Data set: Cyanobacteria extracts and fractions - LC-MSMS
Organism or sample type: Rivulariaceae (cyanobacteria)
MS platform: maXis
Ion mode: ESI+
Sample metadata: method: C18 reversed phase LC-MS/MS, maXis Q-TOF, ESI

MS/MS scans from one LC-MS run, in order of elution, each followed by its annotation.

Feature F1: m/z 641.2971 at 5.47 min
539.263|100
641.296|85
623.287|84 <C34H38F3N4O4+ loss of H2O>
538.255|50
533.253|45
624.288|38
536.240|30
540.267|28
605.275|19 <C34H36F3N4O3+ loss of 2 H2O>
537.243|18
579.294|18
534.255|16
597.307|10 <C33H40F3N4O3+ loss of CO2>
465.225|10
606.277|8
541.271|8
466.228|7
639.289|6
580.299|6
551.258|6
549.254|6
492.256|5
184.053|5
625.290|5
577.271|5
598.307|4
495.272|4
521.255|4
531.244|4
Interpretation: Ion C34H40F3N4O5+; neutral C34H39F3N4O5, RDBE 16; structure open.

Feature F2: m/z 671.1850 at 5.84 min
593.150|100
653.174|52 <C29H32F2N2O11P+ loss of H2O>
595.151|49
594.153|44
597.146|31
654.179|26
596.149|24 <C27H29F2NO10P+ loss of C2H5NO2>
655.175|23
548.120|16
657.174|14
656.175|13
621.146|12 <C28H28F2N2O10P+ loss of CH6O2>
565.155|10
623.146|8
551.139|8
550.115|7
549.118|7
547.140|7
521.130|6
671.189|5
598.147|5
552.110|5
566.135|4
625.158|4 <C27H31FN2O12P+ loss of C2H3F>
575.146|4
538.160|4
624.151|4
Interpretation: Formula C29H33F2N2O12P ([M+H]+), rings plus double bonds: 14. No structure assigned.

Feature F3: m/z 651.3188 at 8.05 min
559.269|100 <C35H35N4O3+ loss of C3H8O3>
619.292|71 <C37H39N4O5+ loss of CH4O>
560.272|43
651.318|42 <precursor>
620.295|31
587.266|22 <C36H35N4O4+ loss of C2H8O2>
588.268|10
561.276|7
621.299|6
577.281|5 <C35H37N4O4+ loss of C3H6O2>
549.285|5 <C34H37N4O3+>
459.215|4
473.229|4
Interpretation: C38H43N4O6+; most likely C38H42N4O6 as [M+H]+. No structure assigned. Likely class: Tetrapyrroles and derivatives. Estimated probability 0.98.

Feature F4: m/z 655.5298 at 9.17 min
308.246|100
280.250|89
145.035|68
395.284|56
655.535|54
251.221|52
444.327|47
413.293|42
326.258|36
446.342|29
236.132|28
233.209|27 <C13H29O3+>
106.019|27
309.250|22
281.253|20
163.048|16
396.288|13
298.262|13
445.329|12
414.299|12
426.317|9 <C24H44NO5+>
447.344|9
252.224|9
637.518|9 <C37H69N2O6+ loss of H2O>
327.261|8
330.253|8
135.090|8 <C8H11N2+>
428.330|7
95.053|6
109.072|6
121.074|5
137.106|5 <C8H13N2+>
116.005|5
97.069|5
177.140|5
312.242|5
Interpretation: C37H71N2O7+; most likely C37H70N2O7 as [M+H]+. No structure assigned. Likely class: Carboxylic acids and derivatives. This ion alone may not settle the call. Estimated probability 0.93.

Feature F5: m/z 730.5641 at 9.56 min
730.564|100 <precursor>
446.342|4
520.361|4 <C30H50NO6+>
236.132|2
502.349|2 <C30H48NO5+>
428.331|2
727.161|1
726.826|1
521.366|1
447.346|1
144.076|1
727.503|1
429.335|1
100.080|1
Interpretation: Ion formula probably C44H76NO7+.

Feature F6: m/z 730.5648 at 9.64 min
730.564|100 <precursor>
446.343|4 <C24H48NO6+>
520.362|3 <C30H50NO6+>
428.330|2
502.350|1 <C30H48NO5+>
236.132|1
521.365|1
447.347|1
726.828|1
144.076|1
727.164|1
727.572|1
727.504|1
100.081|1
Interpretation: Ion formula probably C44H76NO7+.
